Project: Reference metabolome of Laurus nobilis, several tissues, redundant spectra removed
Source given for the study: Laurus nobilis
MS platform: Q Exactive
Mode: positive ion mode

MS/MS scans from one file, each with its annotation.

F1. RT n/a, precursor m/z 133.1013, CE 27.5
53.039 2
55.055 3
65.039 1
79.055 11 C6H7+ (loss of C4H6)
91.055 30 C7H7+ (loss of C3H6)
93.070 7 C7H9+ (loss of C3H4)
95.050 2
103.055 5 C8H7+ (loss of C2H6)
105.070 100 C8H9+ (loss of C2H4)
106.073 2
107.086 2
115.054 8
116.063 1
117.070 10 C9H9+ (loss of CH4)
118.078 10 C9H10+•
131.086 11
133.101 92 C10H13+ precursor
What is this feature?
The ion is C10H13+. Class: Benzene and substituted derivatives.

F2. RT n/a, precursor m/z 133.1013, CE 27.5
53.039 2
55.055 3 C4H7+ (loss of C6H6)
65.039 1
79.055 8 C6H7+ (loss of C4H6)
91.055 27 C7H7+ (loss of C3H6)
93.070 7 C7H9+ (loss of C3H4)
95.050 2
103.055 5 C8H7+ (loss of C2H6)
105.070 70 C8H9+ (loss of C2H4)
106.073 1
107.086 1
115.055 7
116.062 2
117.070 10 C9H9+ (loss of CH4)
118.078 10 C9H10+•
129.070 1
131.086 10
133.101 100 C10H13+ precursor
Identity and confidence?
The ion is C10H13+.

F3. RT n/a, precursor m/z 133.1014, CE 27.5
53.039 2
55.055 3
67.055 1
79.055 8 C6H7+ (loss of C4H6)
91.055 25 C7H7+ (loss of C3H6)
93.071 7 C7H9+ (loss of C3H4)
95.050 2
103.055 4 C8H7+ (loss of C2H6)
105.070 70 C8H9+ (loss of C2H4)
106.074 1
107.086 1
115.055 8
116.063 1
117.070 8 C9H9+ (loss of CH4)
118.078 10 C9H10+•
129.070 1
131.086 8
133.101 100 C10H13+ precursor
Annotation?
The ion is C10H13+.

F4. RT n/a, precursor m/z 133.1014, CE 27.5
53.039 1
79.055 5 C6H7+ (loss of C4H6)
91.055 6 C7H7+ (loss of C3H6)
93.071 9 C7H9+ (loss of C3H4)
103.055 3
105.070 100 C8H9+ (loss of C2H4)
106.074 2
115.055 1
117.070 1
131.086 1
133.101 17 C10H13+ precursor
Which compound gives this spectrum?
The ion is C10H13+.

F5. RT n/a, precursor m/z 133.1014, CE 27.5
53.040 2
55.055 5 C4H7+ (loss of C6H6)
79.055 8 C6H7+ (loss of C4H6)
91.055 35 C7H7+ (loss of C3H6)
92.058 1
93.070 3
95.050 2
103.055 5 C8H7+ (loss of C2H6)
105.070 100 C8H9+ (loss of C2H4)
106.074 2
115.055 5
116.062 1
117.070 5 C9H9+ (loss of CH4)
118.078 6
131.086 9
133.101 50 C10H13+ precursor
Best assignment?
The ion is C10H13+.

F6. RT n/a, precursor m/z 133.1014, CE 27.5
53.039 3
55.055 5 C4H7+ (loss of C6H6)
67.055 1
79.055 10 C6H7+ (loss of C4H6)
91.055 37 C7H7+ (loss of C3H6)
93.071 8 C7H9+ (loss of C3H4)
95.050 2
103.055 5 C8H7+ (loss of C2H6)
105.070 100 C8H9+ (loss of C2H4)
106.074 2
115.055 7
117.070 8 C9H9+ (loss of CH4)
118.078 7
131.086 10
133.101 73 C10H13+ precursor
What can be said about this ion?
The ion is C10H13+. Class: Benzene and substituted derivatives.

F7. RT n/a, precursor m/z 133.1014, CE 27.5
53.039 2
55.055 4
77.039 1
79.055 10 C6H7+ (loss of C4H6)
91.055 33 C7H7+ (loss of C3H6)
92.058 1
93.071 7 C7H9+ (loss of C3H4)
95.050 2
103.055 5 C8H7+ (loss of C2H6)
105.070 100 C8H9+ (loss of C2H4)
106.073 2
107.086 1
115.055 8
116.062 2
117.070 10 C9H9+ (loss of CH4)
118.078 10 C9H10+•
131.086 11
133.101 100 C10H13+ precursor
Annotation?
The ion is C10H13+. Class: Benzene and substituted derivatives.

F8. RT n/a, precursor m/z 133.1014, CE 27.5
53.039 2
55.055 3 C4H7+ (loss of C6H6)
70.050 4
77.039 2
79.055 10 C6H7+ (loss of C4H6)
91.055 22 C7H7+ (loss of C3H6)
93.071 6 C7H9+ (loss of C3H4)
95.050 1
103.055 5 C8H7+ (loss of C2H6)
105.070 71 C8H9+ (loss of C2H4)
106.074 1
107.086 2
115.055 7
116.063 1
117.070 9 C9H9+ (loss of CH4)
118.078 11 C9H10+•
131.086 9
133.101 100 C10H13+ precursor
Which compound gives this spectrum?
The ion is C10H13+. Class: Benzene and substituted derivatives.

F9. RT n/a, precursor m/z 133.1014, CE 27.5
53.039 1
55.055 2
65.039 1
79.055 7 C6H7+ (loss of C4H6)
91.055 19 C7H7+ (loss of C3H6)
93.071 7 C7H9+ (loss of C3H4)
95.050 1
103.055 3 C8H7+ (loss of C2H6)
105.070 57 C8H9+ (loss of C2H4)
106.074 1
107.086 2
115.055 8
116.062 1
117.070 8 C9H9+ (loss of CH4)
118.078 9 C9H10+•
129.070 1
131.086 9
133.101 100 C10H13+ precursor
Annotation?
The ion is C10H13+. Class: Benzene and substituted derivatives.

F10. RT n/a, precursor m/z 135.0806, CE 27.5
53.039 2 C4H5+ (loss of C5H6O)
55.055 1
65.039 4 C5H5+ (loss of C4H6O)
67.055 3 C5H7+ (loss of C4H4O)
79.055 19 C6H7+ (loss of C3H4O)
91.055 43 C7H7+ (loss of C2H4O)
92.063 1
93.071 12 C7H9+ (loss of C2H2O)
95.050 3 C6H7O+ (loss of C3H4)
105.070 15 C8H9+ (loss of CH2O)
107.086 31 C8H11+ (loss of CO)
109.065 5 C7H9O+ (loss of C2H2)
115.055 7
117.070 2 C9H9+ (loss of H2O)
119.061 3
119.086 4
120.094 1
135.081 100 C9H11O+ precursor
What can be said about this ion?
The ion is C9H11O+.

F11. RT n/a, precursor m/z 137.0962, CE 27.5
55.055 7 C4H7+ (loss of C5H6O)
67.055 63 C5H7+ (loss of C4H6O)
79.055 16 C6H7+ (loss of C3H6O)
81.071 28 C6H9+ (loss of C3H4O)
91.055 37 C7H7+ (loss of C2H6O)
93.071 7 C7H9+ (loss of C2H4O)
94.042 12 C6H6O+•
95.050 15 C6H7O+ (loss of C3H6)
95.086 14 C7H11+ (loss of C2H2O)
107.050 24 C7H7O+ (loss of C2H6)
107.086 7 C8H11+ (loss of CH2O)
109.065 47 C7H9O+ (loss of C2H4)
109.102 55 C8H13+ (loss of CO)
119.086 21 C9H11+ (loss of H2O)
121.065 8 C8H9O+ (loss of CH4)
122.037 14
122.073 84 C8H10O+•
137.096 100 C9H13O+ precursor
Best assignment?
Likely formula C9H12O ([M+H]+, ion C9H13O+).
Candidates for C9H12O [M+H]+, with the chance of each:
- Mesitol, Cc1cc(C)c(O)c(C)c1 0.40
- 2,4,4-trimethylcyclohexa-2,5-dien-1-one, CC1=CC(C)(C)C=CC1=O 0.20
- 2,3,6-Trimethylphenol, Cc1ccc(C)c(O)c1C 0.06
- 3,4,5-trimethylphenol, Cc1cc(O)cc(C)c1C 0.05
- 2,3,5-trimethylphenol, Cc1cc(C)c(C)c(O)c1 0.04
- something else 0.25

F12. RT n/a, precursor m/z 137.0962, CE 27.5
55.055 11 C4H7+ (loss of C5H6O)
67.055 71 C5H7+ (loss of C4H6O)
79.055 16 C6H7+ (loss of C3H6O)
81.034 8 C5H5O+ (loss of C4H8)
81.071 31 C6H9+ (loss of C3H4O)
91.055 42 C7H7+ (loss of C2H6O)
93.071 10 C7H9+ (loss of C2H4O)
94.042 28 C6H6O+•
95.050 19 C6H7O+ (loss of C3H6)
95.086 17 C7H11+ (loss of C2H2O)
107.050 28 C7H7O+ (loss of C2H6)
107.086 7 C8H11+ (loss of CH2O)
109.065 52 C7H9O+ (loss of C2H4)
109.102 48 C8H13+ (loss of CO)
119.086 16 C9H11+ (loss of H2O)
122.037 27
122.073 73 C8H10O+•
137.096 100 C9H13O+ precursor
Identity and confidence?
Likely formula C9H12O ([M+H]+, ion C9H13O+).
Candidates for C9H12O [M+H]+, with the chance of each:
- Mesitol, Cc1cc(C)c(O)c(C)c1 0.40
- 2,4,4-trimethylcyclohexa-2,5-dien-1-one, CC1=CC(C)(C)C=CC1=O 0.20
- 2,3,6-Trimethylphenol, Cc1ccc(C)c(O)c1C 0.06
- 3,4,5-trimethylphenol, Cc1cc(O)cc(C)c1C 0.05
- 2,3,5-trimethylphenol, Cc1cc(C)c(C)c(O)c1 0.04
- something else 0.25

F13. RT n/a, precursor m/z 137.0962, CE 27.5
67.055 35 C5H7+ (loss of C4H6O)
79.055 7 C6H7+ (loss of C3H6O)
81.034 4
81.071 17 C6H9+ (loss of C3H4O)
91.055 19 C7H7+ (loss of C2H6O)
93.070 8 C7H9+ (loss of C2H4O)
94.042 17 C6H6O+•
95.050 6 C6H7O+ (loss of C3H6)
95.086 15 C7H11+ (loss of C2H2O)
107.050 25 C7H7O+ (loss of C2H6)
109.065 5 C7H9O+ (loss of C2H4)
109.102 36 C8H13+ (loss of CO)
119.086 17 C9H11+ (loss of H2O)
121.065 9 C8H9O+ (loss of CH4)
122.037 24
122.073 100 C8H10O+•
135.081 5
137.096 94 C9H13O+ precursor
Annotation?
Likely formula C9H12O ([M+H]+, ion C9H13O+).
Candidates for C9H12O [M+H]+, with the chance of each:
- Mesitol, Cc1cc(C)c(O)c(C)c1 0.40
- 2,4,4-trimethylcyclohexa-2,5-dien-1-one, CC1=CC(C)(C)C=CC1=O 0.20
- 2,3,6-Trimethylphenol, Cc1ccc(C)c(O)c1C 0.06
- 3,4,5-trimethylphenol, Cc1cc(O)cc(C)c1C 0.05
- 2,3,5-trimethylphenol, Cc1cc(C)c(C)c(O)c1 0.04
- something else 0.25

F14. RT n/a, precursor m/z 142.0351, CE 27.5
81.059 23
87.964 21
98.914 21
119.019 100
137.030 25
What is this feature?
Unknown.

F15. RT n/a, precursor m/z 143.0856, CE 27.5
55.019 1
69.034 7
71.050 2
85.029 2
91.055 2
97.029 7
98.061 3
103.055 3
115.055 9 C9H7+ (loss of C2H4)
125.024 8
127.055 2
128.062 100 C10H8+•
129.066 2
141.070 4
143.086 39 C11H11+ precursor
What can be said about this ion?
The ion is C11H11+.

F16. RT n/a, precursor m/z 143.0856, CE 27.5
69.034 1
91.055 1
97.029 1
98.060 2
103.054 2
115.055 6 C9H7+ (loss of C2H4)
125.024 1
127.055 1
128.062 100 C10H8+•
129.066 2
141.070 5
143.086 40 C11H11+ precursor
What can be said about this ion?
The ion is C11H11+.

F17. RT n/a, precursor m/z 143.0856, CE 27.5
103.055 3
115.055 5 C9H7+ (loss of C2H4)
127.054 2
128.062 100 C10H8+•
129.065 3
141.070 4
143.086 35 C11H11+ precursor
Best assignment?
The ion is C11H11+.

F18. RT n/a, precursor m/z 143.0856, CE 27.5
69.034 2
71.050 1
97.029 2
98.060 2
103.055 2
115.055 5 C9H7+ (loss of C2H4)
125.023 1
127.055 2
128.062 100 C10H8+•
129.065 3
141.070 4
143.086 33 C11H11+ precursor
What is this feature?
The ion is C11H11+.

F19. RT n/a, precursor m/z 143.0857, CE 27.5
69.034 2
69.942 1
69.946 2
97.029 2
98.061 2
103.055 3
115.055 5 C9H7+ (loss of C2H4)
125.024 2
127.055 2
128.062 100 C10H8+•
129.066 2
141.070 4
143.086 36 C11H11+ precursor
Identity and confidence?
The ion is C11H11+.

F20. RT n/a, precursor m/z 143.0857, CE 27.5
69.034 1
88.076 1
91.055 2
97.029 1
98.061 1
103.055 2
115.055 8 C9H7+ (loss of C2H4)
125.023 1
127.054 1
128.062 100 C10H8+•
129.066 3
141.070 5
143.086 35 C11H11+ precursor
Which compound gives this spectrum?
The ion is C11H11+.

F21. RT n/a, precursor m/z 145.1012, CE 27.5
53.039 2
71.050 5
82.066 7
85.029 2
89.039 2
91.055 15 C7H7+ (loss of C4H6)
99.045 13
100.076 16
103.055 3 C8H7+ (loss of C3H6)
105.070 61 C8H9+ (loss of C3H4)
115.055 9 C9H7+ (loss of C2H6)
117.070 27 C9H9+ (loss of C2H4)
127.039 2
128.062 8
129.070 13 C10H9+ (loss of CH4)
130.078 53 C10H10+•
143.086 9
145.101 100 C11H13+ precursor
What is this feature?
The ion is C11H13+.

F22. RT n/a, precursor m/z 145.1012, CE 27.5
53.039 2
67.055 2
71.050 4
79.055 3
82.066 9
91.055 18 C7H7+ (loss of C4H6)
99.045 10
100.076 18
103.055 4 C8H7+ (loss of C3H6)
105.070 70 C8H9+ (loss of C3H4)
115.055 10 C9H7+ (loss of C2H6)
116.063 4
117.070 35 C9H9+ (loss of C2H4)
128.062 7
129.070 12 C10H9+ (loss of CH4)
130.078 45 C10H10+•
143.086 9
145.101 100 C11H13+ precursor
What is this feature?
The ion is C11H13+.

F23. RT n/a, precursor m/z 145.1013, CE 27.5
53.039 3
71.050 6
79.055 2
82.066 16
91.055 27 C7H7+ (loss of C4H6)
99.045 15
100.076 35
103.055 4 C8H7+ (loss of C3H6)
105.070 74 C8H9+ (loss of C3H4)
115.055 15 C9H7+ (loss of C2H6)
116.063 4
117.070 48 C9H9+ (loss of C2H4)
127.039 3
128.062 7
129.070 13 C10H9+ (loss of CH4)
130.078 48 C10H10+•
143.086 10
145.101 100 C11H13+ precursor
What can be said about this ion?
The ion is C11H13+.

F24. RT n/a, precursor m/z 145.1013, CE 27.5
62.930 1
71.050 2
79.055 2
82.066 8
91.055 14 C7H7+ (loss of C4H6)
99.045 8
100.076 15
103.055 3
105.070 77 C8H9+ (loss of C3H4)
115.055 8 C9H7+ (loss of C2H6)
116.062 2
117.070 24 C9H9+ (loss of C2H4)
121.967 2
128.062 6
129.070 9 C10H9+ (loss of CH4)
130.078 44 C10H10+•
143.086 10
145.101 100 C11H13+ precursor
Best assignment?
The ion is C11H13+.

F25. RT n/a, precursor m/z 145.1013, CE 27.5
53.039 1
63.978 1
79.055 2
82.066 2
91.055 13 C7H7+ (loss of C4H6)
99.045 1
100.076 7
103.055 2
105.070 72 C8H9+ (loss of C3H4)
106.074 1
115.054 6 C9H7+ (loss of C2H6)
116.062 2
117.070 21 C9H9+ (loss of C2H4)
128.062 6
129.070 9 C10H9+ (loss of CH4)
130.078 39 C10H10+•
143.086 9
145.101 100 C11H13+ precursor
Which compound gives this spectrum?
The ion is C11H13+.

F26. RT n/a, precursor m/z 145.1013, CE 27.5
53.039 3
71.050 3
79.055 3
82.066 11
91.055 24 C7H7+ (loss of C4H6)
99.045 9
100.076 19
103.054 5 C8H7+ (loss of C3H6)
105.070 82 C8H9+ (loss of C3H4)
106.074 2
115.055 19 C9H7+ (loss of C2H6)
116.062 4
117.070 41 C9H9+ (loss of C2H4)
128.062 10
129.070 19 C10H9+ (loss of CH4)
130.078 64 C10H10+•
143.086 13
145.101 100 C11H13+ precursor
Best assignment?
The ion is C11H13+.

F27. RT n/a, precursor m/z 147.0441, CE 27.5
65.039 12 C5H5+ (loss of C4H2O2)
91.055 100 C7H7+ (loss of C2O2)
92.058 3
105.070 3
119.049 88 C8H7O+ (loss of CO)
119.086 3
120.053 3
147.044 32 C9H7O2+ precursor
Identity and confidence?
The ion is C9H7O2+.

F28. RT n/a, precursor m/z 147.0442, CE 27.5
65.039 12 C5H5+ (loss of C4H2O2)
91.055 100 C7H7+ (loss of C2O2)
92.058 2
105.070 4
119.050 86 C8H7O+ (loss of CO)
119.086 5
120.053 3
147.044 31 C9H7O2+ precursor
Which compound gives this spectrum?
The ion is C9H7O2+.

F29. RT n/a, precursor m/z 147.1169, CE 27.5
55.055 9 C4H7+ (loss of C7H8)
67.055 3
79.055 8 C6H7+ (loss of C5H8)
81.071 3
83.069 4
91.055 59 C7H7+ (loss of C4H8)
93.070 12 C7H9+ (loss of C4H6)
101.079 6
103.054 5 C8H7+ (loss of C3H8)
105.070 88 C8H9+ (loss of C3H6)
107.086 3
117.070 14 C9H9+ (loss of C2H6)
119.050 8
119.086 100 C9H11+ (loss of C2H4)
120.089 3
129.070 4
145.101 5
147.117 39 C11H15+ precursor
Identity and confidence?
The ion is C11H15+.
